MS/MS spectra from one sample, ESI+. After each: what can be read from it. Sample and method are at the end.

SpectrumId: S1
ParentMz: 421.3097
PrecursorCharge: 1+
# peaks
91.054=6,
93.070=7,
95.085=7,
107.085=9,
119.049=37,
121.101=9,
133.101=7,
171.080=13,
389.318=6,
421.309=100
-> Ion formula C29H41O2+; adduct and structure open. (p = 0.96). Retention 999 s.
Assigned peaks: 421.309 precursor; 171.080 C12H11O+; 133.101 C10H13+; 121.101 C9H13+; 119.049 C8H7O+; 107.085 C8H11+; 95.085 C7H11+; 93.070 C7H9+; 91.054 C7H7+

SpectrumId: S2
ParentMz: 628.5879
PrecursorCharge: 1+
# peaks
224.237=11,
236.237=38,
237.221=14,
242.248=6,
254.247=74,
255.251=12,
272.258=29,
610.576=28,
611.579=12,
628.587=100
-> Likely formula C38H77NO5 ([M+H]+, ion C38H78NO5+). (p = 0.97). Retention 1497 s.
Assigned peaks: 628.587 precursor; 610.576 C38H76NO4+ (H2O lost); 272.258 C16H34NO2+; 254.247 C16H32NO+; 242.248 C15H32NO+; 237.221 C16H29O+; 236.237 C16H30N+; 224.237 C15H30N+

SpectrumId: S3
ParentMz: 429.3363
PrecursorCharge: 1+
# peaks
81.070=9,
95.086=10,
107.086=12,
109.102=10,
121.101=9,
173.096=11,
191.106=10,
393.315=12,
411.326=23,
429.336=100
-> Formula C28H44O3, ion [M+H]+. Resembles Ergosterol peroxide (C(=CC(C)C(C)C)C(C)C1CCC2C1(C)CCC1C23C=CC2(CC(O)CCC12C)OO3) but not peak for peak; possibly an isomer. Belongs to Lipids and lipid-like molecules / Steroids and steroid derivatives. Retention 929 s.
Assigned peaks: 429.336 precursor; 411.326 C28H43O2+ (H2O lost); 393.315 C28H41O+ (2 H2O lost); 191.106 C12H15O2+; 173.096 C12H13O+; 121.101 C9H13+; 109.102 C8H13+; 107.086 C8H11+; 95.086 C7H11+; 81.070 C6H9+

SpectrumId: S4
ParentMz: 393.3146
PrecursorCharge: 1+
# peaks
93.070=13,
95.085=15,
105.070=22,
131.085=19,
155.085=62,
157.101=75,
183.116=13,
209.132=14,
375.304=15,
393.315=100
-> Ion formula C28H41O+; adduct and structure open. (p = 1.00). Retention 1021 s.
Assigned peaks: 393.315 precursor; 375.304 C28H39+ (H2O lost); 209.132 C16H17+ (C12H24O lost); 183.116 C14H15+; 157.101 C12H13+; 155.085 C12H11+; 131.085 C10H11+; 105.070 C8H9+; 95.085 C7H11+; 93.070 C7H9+

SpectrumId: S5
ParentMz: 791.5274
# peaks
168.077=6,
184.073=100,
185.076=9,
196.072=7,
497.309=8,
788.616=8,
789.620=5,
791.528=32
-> No confident match or formula. Retention 1029 s.

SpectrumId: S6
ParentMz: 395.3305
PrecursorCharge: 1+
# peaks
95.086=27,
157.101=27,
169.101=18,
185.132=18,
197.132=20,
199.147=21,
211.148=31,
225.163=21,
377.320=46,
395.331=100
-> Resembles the [M+H]+ spectrum of Ergosterol (CC(C)C(C)C=CC(C)C1CCC2C3=CC=C4CC(O)CCC4(C)C3CCC21C, m/z 397.3465); the precursor differs by -H2. Likely C28H42O, observed as [M+H]+. Suggests two fewer hydrogens (one more ring or double bond). The scaffold is a hypothesis. Retention 927 s.
Assigned peaks: 395.331 precursor; 377.320 C28H41+ (H2O lost); 225.163 C17H21+ (C11H22O lost); 211.148 C16H19+ (C12H24O lost); 199.147 C15H19+ (C13H24O lost); 197.132 C15H17+ (C13H26O lost); 185.132 C14H17+; 169.101 C13H13+; 157.101 C12H13+; 95.086 C7H11+

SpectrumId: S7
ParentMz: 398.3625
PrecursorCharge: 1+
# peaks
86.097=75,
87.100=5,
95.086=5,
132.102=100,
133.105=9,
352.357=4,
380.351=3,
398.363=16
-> [M+H]+ of C24H47NO3; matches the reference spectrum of C(CCCC)CCCCCCCCCCCCC(=O)NC(CC(C)C)C(=O)O. Chain isomers are possible. Retention 980 s.
Assigned peaks: 398.363 precursor; 132.102 C6H14NO2+; 95.086 C7H11+; 86.097 C5H12N+

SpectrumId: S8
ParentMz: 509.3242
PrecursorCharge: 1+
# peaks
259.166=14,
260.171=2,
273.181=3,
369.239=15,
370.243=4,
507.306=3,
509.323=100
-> Likely formula C30H46O5 ([M+Na]+, ion C30H46NaO5+). (p = 0.97). Retention 941 s.
Assigned peaks: 509.323 precursor; 369.239 C22H34NaO3+ (C8H12O2 lost); 273.181 C16H26NaO2+; 259.166 C15H24NaO2+

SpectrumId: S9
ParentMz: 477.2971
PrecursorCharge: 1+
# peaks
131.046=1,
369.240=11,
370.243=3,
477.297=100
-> Likely formula C29H42O4 ([M+Na]+, ion C29H42NaO4+). (p = 0.97). Retention 925 s.
Assigned peaks: 477.297 precursor; 131.046 C7H8NaO+

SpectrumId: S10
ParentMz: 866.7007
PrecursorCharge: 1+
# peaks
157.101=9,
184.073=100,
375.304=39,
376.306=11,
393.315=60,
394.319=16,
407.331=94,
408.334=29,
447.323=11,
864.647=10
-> The ion is best explained as C51H97NO7P+. Retention 1022 s.
Assigned peaks: 184.073 C5H15NO4P+; 157.101 C12H13+

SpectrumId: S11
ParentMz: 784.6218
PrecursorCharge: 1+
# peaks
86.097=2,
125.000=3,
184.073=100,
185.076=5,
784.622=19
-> Ion formula C45H87NO7P+; adduct and structure open. Likely class: Glycerophospholipids. (p = 0.94). Retention 912 s.
Assigned peaks: 784.622 precursor; 184.073 C5H15NO4P+

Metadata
Sample origin: Lamellodysidea (sponge)
Preparation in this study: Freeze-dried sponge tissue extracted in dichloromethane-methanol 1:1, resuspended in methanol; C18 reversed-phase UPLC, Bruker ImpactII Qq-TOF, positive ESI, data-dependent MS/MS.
Run details: method: C18 reversed phase, positive ESI, Bruker ImpactII Qq-TOF; extract: dichloromethane-methanol (1:1); setting: Solomon Islands; material: frozen sponge tissue
Title: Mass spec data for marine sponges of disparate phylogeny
